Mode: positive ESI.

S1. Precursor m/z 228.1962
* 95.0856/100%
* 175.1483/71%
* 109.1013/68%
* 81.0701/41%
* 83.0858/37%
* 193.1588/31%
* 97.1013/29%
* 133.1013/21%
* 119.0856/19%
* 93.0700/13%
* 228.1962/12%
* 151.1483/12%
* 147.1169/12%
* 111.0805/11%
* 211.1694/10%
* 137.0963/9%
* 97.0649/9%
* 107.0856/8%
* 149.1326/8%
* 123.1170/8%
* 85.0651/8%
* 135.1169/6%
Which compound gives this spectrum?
Composition C13H26NO2+; not identified further. Retention 8.2 min.
Fragment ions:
m/z 81.0701 C6H9+
m/z 83.0858 C6H11+
m/z 85.0651 C5H9O+
m/z 93.0700 C7H9+
m/z 95.0856 C7H11+
m/z 97.0649 C6H9O+
m/z 97.1013 C7H13+
m/z 107.0856 C8H11+
m/z 109.1013 C8H13+
m/z 111.0805 C7H11O+
m/z 119.0856 C9H11+
m/z 123.1170 C9H15+
m/z 133.1013 C10H13+ (C3H13NO2 lost)
m/z 135.1169 C10H15+ (C3H11NO2 lost)
m/z 147.1169 C11H15+ (C2H11NO2 lost)
m/z 149.1326 C11H17+ (C2H9NO2 lost)
m/z 151.1483 C11H19+ (C2H7NO2 lost)
m/z 175.1483 C13H19+ (2 H2O + NH3 lost)
m/z 193.1588 C13H21O+ (H2O + NH3 lost)
m/z 211.1694 C13H23O2+ (NH3 lost)
m/z 228.1962 C13H26NO2+ (precursor)

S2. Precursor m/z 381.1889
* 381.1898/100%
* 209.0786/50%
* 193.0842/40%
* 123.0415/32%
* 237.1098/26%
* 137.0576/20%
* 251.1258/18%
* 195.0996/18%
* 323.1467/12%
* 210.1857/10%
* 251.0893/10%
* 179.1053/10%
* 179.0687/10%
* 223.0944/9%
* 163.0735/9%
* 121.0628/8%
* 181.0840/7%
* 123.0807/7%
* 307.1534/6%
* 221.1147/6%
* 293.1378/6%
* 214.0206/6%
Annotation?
Ion C18H30NaO7+, likely [M+Na]+ of C18H30O7; structure open. Retention 8.2 min.
Fragment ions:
m/z 121.0628 C6H10NaO+
m/z 137.0576 C6H10NaO2+
m/z 163.0735 C8H12NaO2+
m/z 179.0687 C8H12NaO3+
m/z 179.1053 C9H16NaO2+
m/z 181.0840 C8H14NaO3+
m/z 193.0842 C9H14NaO3+
m/z 195.0996 C9H16NaO3+
m/z 209.0786 C9H14NaO4+
m/z 221.1147 C11H18NaO3+
m/z 223.0944 C10H16NaO4+
m/z 237.1098 C11H18NaO4+
m/z 251.0893 C11H16NaO5+
m/z 251.1258 C12H20NaO4+
m/z 293.1378 C16H21O5+ (C2H9NaO2 lost)
m/z 307.1534 C17H23O5+ (CH7NaO2 lost)
m/z 323.1467 C15H24NaO6+ (C3H6O lost)
m/z 381.1898 C18H30NaO7+ (precursor)

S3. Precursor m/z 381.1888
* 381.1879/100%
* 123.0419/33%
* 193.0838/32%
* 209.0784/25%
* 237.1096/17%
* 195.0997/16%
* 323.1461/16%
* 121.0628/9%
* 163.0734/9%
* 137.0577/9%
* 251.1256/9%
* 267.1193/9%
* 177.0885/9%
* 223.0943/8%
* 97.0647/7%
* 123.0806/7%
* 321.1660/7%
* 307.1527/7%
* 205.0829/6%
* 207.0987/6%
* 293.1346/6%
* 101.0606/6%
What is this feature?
Ion C18H30NaO7+, likely [M+Na]+ of C18H30O7; structure open. Retention 8.3 min.
Fragment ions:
m/z 97.0647 C6H9O+
m/z 101.0606 C5H9O2+
m/z 121.0628 C6H10NaO+
m/z 137.0577 C6H10NaO2+
m/z 163.0734 C8H12NaO2+
m/z 177.0885 C9H14NaO2+
m/z 193.0838 C9H14NaO3+
m/z 195.0997 C9H16NaO3+
m/z 205.0829 C10H14NaO3+
m/z 207.0987 C10H16NaO3+
m/z 209.0784 C9H14NaO4+
m/z 223.0943 C10H16NaO4+
m/z 237.1096 C11H18NaO4+
m/z 251.1256 C12H20NaO4+
m/z 307.1527 C15H24NaO5+ (C3H6O2 lost)
m/z 323.1461 C15H24NaO6+ (C3H6O lost)
m/z 381.1879 C18H30NaO7+ (precursor)

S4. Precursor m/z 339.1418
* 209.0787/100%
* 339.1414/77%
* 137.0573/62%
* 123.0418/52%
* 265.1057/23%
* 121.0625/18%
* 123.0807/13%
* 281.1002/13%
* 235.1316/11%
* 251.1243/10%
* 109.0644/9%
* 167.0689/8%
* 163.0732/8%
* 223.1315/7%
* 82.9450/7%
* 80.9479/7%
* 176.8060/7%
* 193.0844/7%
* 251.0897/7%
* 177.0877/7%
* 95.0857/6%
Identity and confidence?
Ion C15H24NaO7+, likely [M+Na]+ of C15H24O7; structure open. Retention 8.3 min.
Fragment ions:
m/z 95.0857 C7H11+
m/z 109.0644 C7H9O+
m/z 121.0625 C6H10NaO+
m/z 137.0573 C6H10NaO2+
m/z 163.0732 C8H12NaO2+
m/z 167.0689 C7H12NaO3+
m/z 193.0844 C9H14NaO3+
m/z 209.0787 C9H14NaO4+
m/z 223.1315 C11H20NaO3+
m/z 235.1316 C12H20NaO3+
m/z 251.0897 C11H16NaO5+ (C4H8O2 lost)
m/z 265.1057 C12H18NaO5+ (C3H6O2 lost)
m/z 281.1002 C12H18NaO6+ (C3H6O lost)
m/z 339.1414 C15H24NaO7+ (precursor)

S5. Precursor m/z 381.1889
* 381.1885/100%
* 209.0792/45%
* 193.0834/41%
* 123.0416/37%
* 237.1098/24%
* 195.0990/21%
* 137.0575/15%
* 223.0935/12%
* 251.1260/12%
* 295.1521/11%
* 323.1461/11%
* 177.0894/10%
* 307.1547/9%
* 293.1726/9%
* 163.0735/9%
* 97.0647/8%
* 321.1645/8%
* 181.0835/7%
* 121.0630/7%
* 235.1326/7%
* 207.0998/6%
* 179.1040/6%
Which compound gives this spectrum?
Ion C18H30NaO7+, likely [M+Na]+ of C18H30O7; structure open. Retention 8.5 min.
Fragment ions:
m/z 97.0647 C6H9O+
m/z 121.0630 C6H10NaO+
m/z 137.0575 C6H10NaO2+
m/z 163.0735 C8H12NaO2+
m/z 177.0894 C9H14NaO2+
m/z 179.1040 C9H16NaO2+
m/z 181.0835 C8H14NaO3+
m/z 193.0834 C9H14NaO3+
m/z 195.0990 C9H16NaO3+
m/z 207.0998 C10H16NaO3+
m/z 209.0792 C9H14NaO4+
m/z 223.0935 C10H16NaO4+
m/z 235.1326 C14H19O3+
m/z 237.1098 C11H18NaO4+
m/z 251.1260 C12H20NaO4+
m/z 293.1726 C15H26NaO4+ (C3H4O3 lost)
m/z 295.1521 C14H24NaO5+ (C4H6O2 lost)
m/z 307.1547 C17H23O5+ (CH7NaO2 lost)
m/z 323.1461 C15H24NaO6+ (C3H6O lost)
m/z 381.1885 C18H30NaO7+ (precursor)

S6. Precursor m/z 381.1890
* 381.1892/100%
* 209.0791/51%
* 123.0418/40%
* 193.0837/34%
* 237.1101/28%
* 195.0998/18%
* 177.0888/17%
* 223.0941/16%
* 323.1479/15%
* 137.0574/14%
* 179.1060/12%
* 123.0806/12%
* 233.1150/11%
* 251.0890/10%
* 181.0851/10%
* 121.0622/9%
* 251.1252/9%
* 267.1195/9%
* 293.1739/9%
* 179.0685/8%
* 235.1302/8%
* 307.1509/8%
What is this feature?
Ion C18H30NaO7+, likely [M+Na]+ of C18H30O7; structure open. Retention 8.6 min.
Fragment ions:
m/z 121.0622 C6H10NaO+
m/z 137.0574 C6H10NaO2+
m/z 177.0888 C9H14NaO2+
m/z 179.0685 C8H12NaO3+
m/z 179.1060 C11H15O2+
m/z 193.0837 C9H14NaO3+
m/z 195.0998 C9H16NaO3+
m/z 209.0791 C9H14NaO4+
m/z 223.0941 C10H16NaO4+
m/z 233.1150 C12H18NaO3+
m/z 235.1302 C12H20NaO3+
m/z 237.1101 C11H18NaO4+
m/z 251.0890 C11H16NaO5+
m/z 251.1252 C12H20NaO4+
m/z 307.1509 C15H24NaO5+ (C3H6O2 lost)
m/z 323.1479 C15H24NaO6+ (C3H6O lost)
m/z 381.1892 C18H30NaO7+ (precursor)

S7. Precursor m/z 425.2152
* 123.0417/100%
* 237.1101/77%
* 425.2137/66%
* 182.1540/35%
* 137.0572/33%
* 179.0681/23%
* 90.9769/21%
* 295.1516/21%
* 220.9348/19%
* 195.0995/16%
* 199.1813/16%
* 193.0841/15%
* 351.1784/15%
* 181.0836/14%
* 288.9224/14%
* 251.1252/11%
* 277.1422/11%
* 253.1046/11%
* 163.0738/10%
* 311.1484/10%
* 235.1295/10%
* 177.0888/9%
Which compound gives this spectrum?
Ion C20H34NaO8+, likely [M+Na]+ of C20H34O8; structure open. Retention 8.6 min.
Fragment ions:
m/z 137.0572 C6H10NaO2+
m/z 163.0738 C8H12NaO2+
m/z 177.0888 C9H14NaO2+
m/z 179.0681 C8H12NaO3+
m/z 181.0836 C8H14NaO3+
m/z 193.0841 C9H14NaO3+
m/z 195.0995 C9H16NaO3+
m/z 237.1101 C11H18NaO4+
m/z 251.1252 C12H20NaO4+
m/z 253.1046 C11H18NaO5+
m/z 277.1422 C14H22NaO4+
m/z 295.1516 C14H24NaO5+
m/z 311.1484 C16H23O6+
m/z 351.1784 C17H28NaO6+ (C3H6O2 lost)
m/z 425.2137 C20H34NaO8+ (precursor)

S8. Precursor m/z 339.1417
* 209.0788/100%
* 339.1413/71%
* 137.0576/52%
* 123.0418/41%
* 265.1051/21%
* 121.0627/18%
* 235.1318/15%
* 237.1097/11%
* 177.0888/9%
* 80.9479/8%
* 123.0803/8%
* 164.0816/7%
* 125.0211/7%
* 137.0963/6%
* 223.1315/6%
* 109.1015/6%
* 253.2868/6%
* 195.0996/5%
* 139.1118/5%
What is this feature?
Ion C15H24NaO7+, likely [M+Na]+ of C15H24O7; structure open. Retention 8.7 min.
Fragment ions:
m/z 109.1015 C8H13+
m/z 121.0627 C6H10NaO+
m/z 125.0211 C4H6NaO3+
m/z 137.0576 C6H10NaO2+
m/z 137.0963 C9H13O+
m/z 139.1118 C9H15O+
m/z 177.0888 C9H14NaO2+
m/z 195.0996 C9H16NaO3+
m/z 209.0788 C9H14NaO4+
m/z 223.1315 C11H20NaO3+
m/z 237.1097 C11H18NaO4+
m/z 265.1051 C12H18NaO5+ (C3H6O2 lost)
m/z 339.1413 C15H24NaO7+ (precursor)

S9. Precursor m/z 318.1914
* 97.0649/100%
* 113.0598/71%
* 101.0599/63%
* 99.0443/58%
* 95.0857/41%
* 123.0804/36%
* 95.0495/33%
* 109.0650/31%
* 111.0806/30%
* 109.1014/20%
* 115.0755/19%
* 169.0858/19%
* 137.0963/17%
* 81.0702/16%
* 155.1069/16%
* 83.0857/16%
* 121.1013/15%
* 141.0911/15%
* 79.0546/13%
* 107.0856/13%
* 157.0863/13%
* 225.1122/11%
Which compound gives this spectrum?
Composition C15H28NO6+; not identified further. Retention 8.7 min.
Fragment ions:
m/z 79.0546 C6H7+
m/z 81.0702 C6H9+
m/z 83.0857 C6H11+
m/z 95.0495 C6H7O+
m/z 95.0857 C7H11+
m/z 97.0649 C6H9O+
m/z 99.0443 C5H7O2+
m/z 101.0599 C5H9O2+
m/z 107.0856 C8H11+
m/z 109.0650 C7H9O+
m/z 109.1014 C8H13+
m/z 111.0806 C7H11O+
m/z 113.0598 C6H9O2+
m/z 115.0755 C6H11O2+
m/z 121.1013 C9H13+
m/z 137.0963 C9H13O+
m/z 141.0911 C8H13O2+
m/z 155.1069 C9H15O2+
m/z 157.0863 C8H13O3+
m/z 169.0858 C9H13O3+
m/z 225.1122 C12H17O4+ (C3H11NO2 lost)

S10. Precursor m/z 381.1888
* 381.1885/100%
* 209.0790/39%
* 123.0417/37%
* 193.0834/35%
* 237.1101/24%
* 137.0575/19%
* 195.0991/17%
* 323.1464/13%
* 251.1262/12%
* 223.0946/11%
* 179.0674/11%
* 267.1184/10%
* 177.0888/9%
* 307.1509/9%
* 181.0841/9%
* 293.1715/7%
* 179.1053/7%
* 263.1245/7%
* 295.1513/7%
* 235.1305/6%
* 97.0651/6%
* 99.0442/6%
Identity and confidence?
Ion C18H30NaO7+, likely [M+Na]+ of C18H30O7; structure open. Retention 8.8 min.
Fragment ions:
m/z 97.0651 C6H9O+
m/z 99.0442 C5H7O2+
m/z 137.0575 C6H10NaO2+
m/z 177.0888 C9H14NaO2+
m/z 179.0674 C8H12NaO3+
m/z 179.1053 C9H16NaO2+
m/z 181.0841 C8H14NaO3+
m/z 193.0834 C9H14NaO3+
m/z 195.0991 C9H16NaO3+
m/z 209.0790 C9H14NaO4+
m/z 223.0946 C10H16NaO4+
m/z 235.1305 C12H20NaO3+
m/z 237.1101 C11H18NaO4+
m/z 251.1262 C12H20NaO4+
m/z 295.1513 C14H24NaO5+ (C4H6O2 lost)
m/z 307.1509 C15H24NaO5+ (C3H6O2 lost)
m/z 323.1464 C15H24NaO6+ (C3H6O lost)
m/z 381.1885 C18H30NaO7+ (precursor)

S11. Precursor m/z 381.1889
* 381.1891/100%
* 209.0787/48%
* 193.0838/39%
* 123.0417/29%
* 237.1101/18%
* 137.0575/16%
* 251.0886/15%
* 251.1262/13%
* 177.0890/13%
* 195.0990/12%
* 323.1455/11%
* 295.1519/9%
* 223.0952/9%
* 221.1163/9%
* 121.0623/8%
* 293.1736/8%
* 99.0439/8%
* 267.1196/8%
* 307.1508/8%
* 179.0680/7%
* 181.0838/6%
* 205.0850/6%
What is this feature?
Ion C18H30NaO7+, likely [M+Na]+ of C18H30O7; structure open. Retention 8.9 min.
Fragment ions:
m/z 99.0439 C5H7O2+
m/z 121.0623 C6H10NaO+
m/z 137.0575 C6H10NaO2+
m/z 177.0890 C9H14NaO2+
m/z 179.0680 C8H12NaO3+
m/z 181.0838 C8H14NaO3+
m/z 193.0838 C9H14NaO3+
m/z 195.0990 C9H16NaO3+
m/z 209.0787 C9H14NaO4+
m/z 223.0952 C10H16NaO4+
m/z 237.1101 C11H18NaO4+
m/z 251.0886 C11H16NaO5+
m/z 251.1262 C12H20NaO4+
m/z 293.1736 C15H26NaO4+ (C3H4O3 lost)
m/z 295.1519 C14H24NaO5+ (C4H6O2 lost)
m/z 381.1891 C18H30NaO7+ (precursor)

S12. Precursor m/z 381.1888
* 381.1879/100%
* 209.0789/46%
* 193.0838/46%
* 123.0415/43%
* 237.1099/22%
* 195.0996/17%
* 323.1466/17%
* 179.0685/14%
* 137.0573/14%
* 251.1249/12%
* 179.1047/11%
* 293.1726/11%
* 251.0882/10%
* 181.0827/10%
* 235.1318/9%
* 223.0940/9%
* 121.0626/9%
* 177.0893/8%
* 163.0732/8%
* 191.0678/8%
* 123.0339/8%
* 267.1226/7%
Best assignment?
Ion C18H30NaO7+, likely [M+Na]+ of C18H30O7; structure open. Retention 9.0 min.
Fragment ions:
m/z 121.0626 C6H10NaO+
m/z 137.0573 C6H10NaO2+
m/z 163.0732 C8H12NaO2+
m/z 177.0893 C9H14NaO2+
m/z 179.0685 C8H12NaO3+
m/z 179.1047 C9H16NaO2+
m/z 191.0678 C9H12NaO3+
m/z 193.0838 C9H14NaO3+
m/z 195.0996 C9H16NaO3+
m/z 209.0789 C9H14NaO4+
m/z 223.0940 C10H16NaO4+
m/z 235.1318 C12H20NaO3+
m/z 237.1099 C11H18NaO4+
m/z 251.1249 C12H20NaO4+
m/z 267.1226 C14H19O5+
m/z 293.1726 C15H26NaO4+ (C3H4O3 lost)
m/z 323.1466 C15H24NaO6+ (C3H6O lost)
m/z 381.1879 C18H30NaO7+ (precursor)

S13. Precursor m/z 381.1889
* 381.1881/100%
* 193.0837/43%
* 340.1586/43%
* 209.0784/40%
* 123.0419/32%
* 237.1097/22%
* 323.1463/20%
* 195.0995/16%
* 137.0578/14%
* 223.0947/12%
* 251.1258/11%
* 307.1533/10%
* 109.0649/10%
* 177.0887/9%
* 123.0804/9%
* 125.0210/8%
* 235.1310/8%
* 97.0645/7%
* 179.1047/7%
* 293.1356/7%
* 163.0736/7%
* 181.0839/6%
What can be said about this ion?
Ion C18H30NaO7+, likely [M+Na]+ of C18H30O7; structure open. Retention 9.1 min.
Fragment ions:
m/z 97.0645 C6H9O+
m/z 109.0649 C7H9O+
m/z 125.0210 C4H6NaO3+
m/z 137.0578 C6H10NaO2+
m/z 163.0736 C8H12NaO2+
m/z 177.0887 C9H14NaO2+
m/z 179.1047 C9H16NaO2+
m/z 181.0839 C8H14NaO3+
m/z 193.0837 C9H14NaO3+
m/z 195.0995 C9H16NaO3+
m/z 209.0784 C9H14NaO4+
m/z 223.0947 C10H16NaO4+
m/z 235.1310 C12H20NaO3+
m/z 237.1097 C11H18NaO4+
m/z 251.1258 C12H20NaO4+
m/z 293.1356 C14H22NaO5+ (C4H8O2 lost)
m/z 307.1533 C17H23O5+ (CH7NaO2 lost)
m/z 323.1463 C15H24NaO6+ (C3H6O lost)
m/z 381.1881 C18H30NaO7+ (precursor)

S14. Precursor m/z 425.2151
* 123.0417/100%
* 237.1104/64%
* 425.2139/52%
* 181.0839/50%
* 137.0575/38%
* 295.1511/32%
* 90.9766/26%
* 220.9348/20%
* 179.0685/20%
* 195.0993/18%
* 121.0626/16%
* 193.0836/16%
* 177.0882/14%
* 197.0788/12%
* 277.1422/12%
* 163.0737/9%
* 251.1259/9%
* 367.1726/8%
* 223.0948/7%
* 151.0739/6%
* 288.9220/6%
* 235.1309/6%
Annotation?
Ion C20H34NaO8+, likely [M+Na]+ of C20H34O8; structure open. Retention 9.1 min.
Fragment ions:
m/z 121.0626 C6H10NaO+
m/z 137.0575 C6H10NaO2+
m/z 151.0739 C7H12NaO2+
m/z 163.0737 C8H12NaO2+
m/z 177.0882 C9H14NaO2+
m/z 179.0685 C8H12NaO3+
m/z 181.0839 C8H14NaO3+
m/z 193.0836 C9H14NaO3+
m/z 195.0993 C9H16NaO3+
m/z 197.0788 C8H14NaO4+
m/z 223.0948 C10H16NaO4+
m/z 235.1309 C12H20NaO3+
m/z 237.1104 C11H18NaO4+
m/z 251.1259 C12H20NaO4+
m/z 277.1422 C14H22NaO4+
m/z 295.1511 C14H24NaO5+
m/z 367.1726 C17H28NaO7+ (C3H6O lost)
m/z 425.2139 C20H34NaO8+ (precursor)

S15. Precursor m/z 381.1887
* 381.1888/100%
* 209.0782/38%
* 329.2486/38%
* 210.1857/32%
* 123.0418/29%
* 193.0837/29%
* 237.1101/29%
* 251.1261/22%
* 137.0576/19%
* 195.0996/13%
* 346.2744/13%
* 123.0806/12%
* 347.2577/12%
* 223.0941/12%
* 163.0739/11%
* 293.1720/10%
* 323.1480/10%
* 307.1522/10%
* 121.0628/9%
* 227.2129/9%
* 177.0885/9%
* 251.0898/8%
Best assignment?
Ion C18H30NaO7+, likely [M+Na]+ of C18H30O7; structure open. Retention 9.2 min.
Fragment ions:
m/z 121.0628 C6H10NaO+
m/z 137.0576 C6H10NaO2+
m/z 163.0739 C8H12NaO2+
m/z 177.0885 C9H14NaO2+
m/z 193.0837 C9H14NaO3+
m/z 195.0996 C9H16NaO3+
m/z 209.0782 C9H14NaO4+
m/z 223.0941 C10H16NaO4+
m/z 237.1101 C11H18NaO4+
m/z 251.0898 C11H16NaO5+
m/z 251.1261 C12H20NaO4+
m/z 293.1720 C15H26NaO4+ (C3H4O3 lost)
m/z 307.1522 C15H24NaO5+ (C3H6O2 lost)
m/z 323.1480 C15H24NaO6+ (C3H6O lost)
m/z 381.1888 C18H30NaO7+ (precursor)

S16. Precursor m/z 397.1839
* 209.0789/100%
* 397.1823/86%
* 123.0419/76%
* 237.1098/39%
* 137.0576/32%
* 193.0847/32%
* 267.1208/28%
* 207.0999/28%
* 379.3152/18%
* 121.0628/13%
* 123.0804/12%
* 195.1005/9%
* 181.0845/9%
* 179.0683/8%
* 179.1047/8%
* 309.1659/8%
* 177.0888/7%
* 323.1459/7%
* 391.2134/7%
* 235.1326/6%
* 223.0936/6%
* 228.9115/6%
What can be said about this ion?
Ion C18H30NaO8+, likely [M+Na]+ of C18H30O8; structure open. Retention 9.2 min.
Fragment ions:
m/z 121.0628 C6H10NaO+
m/z 137.0576 C6H10NaO2+
m/z 177.0888 C9H14NaO2+
m/z 179.0683 C8H12NaO3+
m/z 179.1047 C9H16NaO2+
m/z 181.0845 C8H14NaO3+
m/z 193.0847 C9H14NaO3+
m/z 207.0999 C10H16NaO3+
m/z 209.0789 C9H14NaO4+
m/z 223.0936 C10H16NaO4+
m/z 235.1326 C14H19O3+
m/z 237.1098 C11H18NaO4+
m/z 267.1208 C12H20NaO5+
m/z 323.1459 C15H24NaO6+ (C3H6O2 lost)
m/z 397.1823 C18H30NaO8+ (precursor)

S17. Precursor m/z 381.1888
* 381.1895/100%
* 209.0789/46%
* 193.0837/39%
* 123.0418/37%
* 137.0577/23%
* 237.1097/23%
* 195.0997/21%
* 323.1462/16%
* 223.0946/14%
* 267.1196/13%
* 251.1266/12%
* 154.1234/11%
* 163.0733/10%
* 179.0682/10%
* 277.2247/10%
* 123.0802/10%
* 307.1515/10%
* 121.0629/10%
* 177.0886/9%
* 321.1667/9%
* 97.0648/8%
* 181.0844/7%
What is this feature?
Ion C18H30NaO7+, likely [M+Na]+ of C18H30O7; structure open. Retention 9.4 min.
Fragment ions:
m/z 97.0648 C6H9O+
m/z 121.0629 C6H10NaO+
m/z 137.0577 C6H10NaO2+
m/z 163.0733 C8H12NaO2+
m/z 177.0886 C9H14NaO2+
m/z 179.0682 C8H12NaO3+
m/z 181.0844 C8H14NaO3+
m/z 193.0837 C9H14NaO3+
m/z 195.0997 C9H16NaO3+
m/z 209.0789 C9H14NaO4+
m/z 223.0946 C10H16NaO4+
m/z 237.1097 C11H18NaO4+
m/z 251.1266 C12H20NaO4+
m/z 307.1515 C15H24NaO5+ (C3H6O2 lost)
m/z 321.1667 C16H26NaO5+ (C2H4O2 lost)
m/z 323.1462 C15H24NaO6+ (C3H6O lost)
m/z 381.1895 C18H30NaO7+ (precursor)

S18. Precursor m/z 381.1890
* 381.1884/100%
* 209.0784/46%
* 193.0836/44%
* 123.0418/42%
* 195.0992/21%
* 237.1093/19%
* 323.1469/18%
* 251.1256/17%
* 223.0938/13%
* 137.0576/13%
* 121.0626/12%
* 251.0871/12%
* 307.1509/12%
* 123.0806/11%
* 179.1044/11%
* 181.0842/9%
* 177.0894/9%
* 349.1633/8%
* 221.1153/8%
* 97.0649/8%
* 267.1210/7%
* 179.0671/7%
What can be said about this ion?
Ion C18H30NaO7+, likely [M+Na]+ of C18H30O7; structure open. Retention 9.5 min.
Fragment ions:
m/z 97.0649 C6H9O+
m/z 121.0626 C6H10NaO+
m/z 137.0576 C6H10NaO2+
m/z 177.0894 C9H14NaO2+
m/z 179.1044 C9H16NaO2+
m/z 181.0842 C8H14NaO3+
m/z 193.0836 C9H14NaO3+
m/z 195.0992 C9H16NaO3+
m/z 209.0784 C9H14NaO4+
m/z 221.1153 C11H18NaO3+
m/z 223.0938 C10H16NaO4+
m/z 237.1093 C11H18NaO4+
m/z 251.1256 C12H20NaO4+
m/z 267.1210 C12H20NaO5+
m/z 307.1509 C15H24NaO5+ (C3H6O2 lost)
m/z 323.1469 C15H24NaO6+ (C3H6O lost)
m/z 349.1633 C17H26NaO6+ (CH4O lost)
m/z 381.1884 C18H30NaO7+ (precursor)

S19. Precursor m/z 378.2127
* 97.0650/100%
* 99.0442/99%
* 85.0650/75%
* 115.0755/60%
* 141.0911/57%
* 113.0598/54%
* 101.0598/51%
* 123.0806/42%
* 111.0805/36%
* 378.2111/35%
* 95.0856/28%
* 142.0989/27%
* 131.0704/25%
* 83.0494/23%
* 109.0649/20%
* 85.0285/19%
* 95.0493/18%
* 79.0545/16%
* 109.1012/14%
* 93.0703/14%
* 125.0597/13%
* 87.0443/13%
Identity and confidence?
Ion C17H32NO8+, likely [M+NH4]+ of C17H28O8; structure open. Retention 9.7 min.
Fragment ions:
m/z 79.0545 C6H7+
m/z 83.0494 C5H7O+
m/z 85.0285 C4H5O2+
m/z 85.0650 C5H9O+
m/z 87.0443 C4H7O2+
m/z 93.0703 C7H9+
m/z 95.0493 C6H7O+
m/z 95.0856 C7H11+
m/z 97.0650 C6H9O+
m/z 99.0442 C5H7O2+
m/z 101.0598 C5H9O2+
m/z 109.0649 C7H9O+
m/z 109.1012 C8H13+
m/z 111.0805 C7H11O+
m/z 113.0598 C6H9O2+
m/z 115.0755 C6H11O2+
m/z 125.0597 C7H9O2+
m/z 131.0704 C6H11O3+
m/z 141.0911 C8H13O2+
m/z 378.2111 C17H32NO8+ (precursor)
Structure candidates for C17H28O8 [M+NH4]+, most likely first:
C(OCC(COCC1CO1)(COCC1CO1)COCC1CO1)C1CO1 0.22
not listed 0.78

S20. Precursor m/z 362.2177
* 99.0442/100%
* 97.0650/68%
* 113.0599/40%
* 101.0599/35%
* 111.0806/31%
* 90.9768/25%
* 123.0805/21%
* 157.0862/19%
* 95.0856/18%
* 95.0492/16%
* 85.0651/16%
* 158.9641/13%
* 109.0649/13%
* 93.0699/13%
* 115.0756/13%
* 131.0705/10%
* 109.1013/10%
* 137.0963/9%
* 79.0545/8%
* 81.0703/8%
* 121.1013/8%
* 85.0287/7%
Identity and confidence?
Ion C17H32NO7+, likely [M+NH4]+ of C17H28O7; structure open. Retention 9.7 min.
Fragment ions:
m/z 79.0545 C6H7+
m/z 81.0703 C6H9+
m/z 85.0287 C4H5O2+
m/z 85.0651 C5H9O+
m/z 93.0699 C7H9+
m/z 95.0492 C6H7O+
m/z 95.0856 C7H11+
m/z 97.0650 C6H9O+
m/z 99.0442 C5H7O2+
m/z 101.0599 C5H9O2+
m/z 109.0649 C7H9O+
m/z 109.1013 C8H13+
m/z 111.0806 C7H11O+
m/z 113.0599 C6H9O2+
m/z 115.0756 C6H11O2+
m/z 121.1013 C9H13+
m/z 131.0705 C6H11O3+
m/z 137.0963 C9H13O+
m/z 157.0862 C8H13O3+

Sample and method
Study organism: Coral
Instrument: Q Exactive
Project: Coral Organelles
Keywords: Coral, non-targted metabolomics
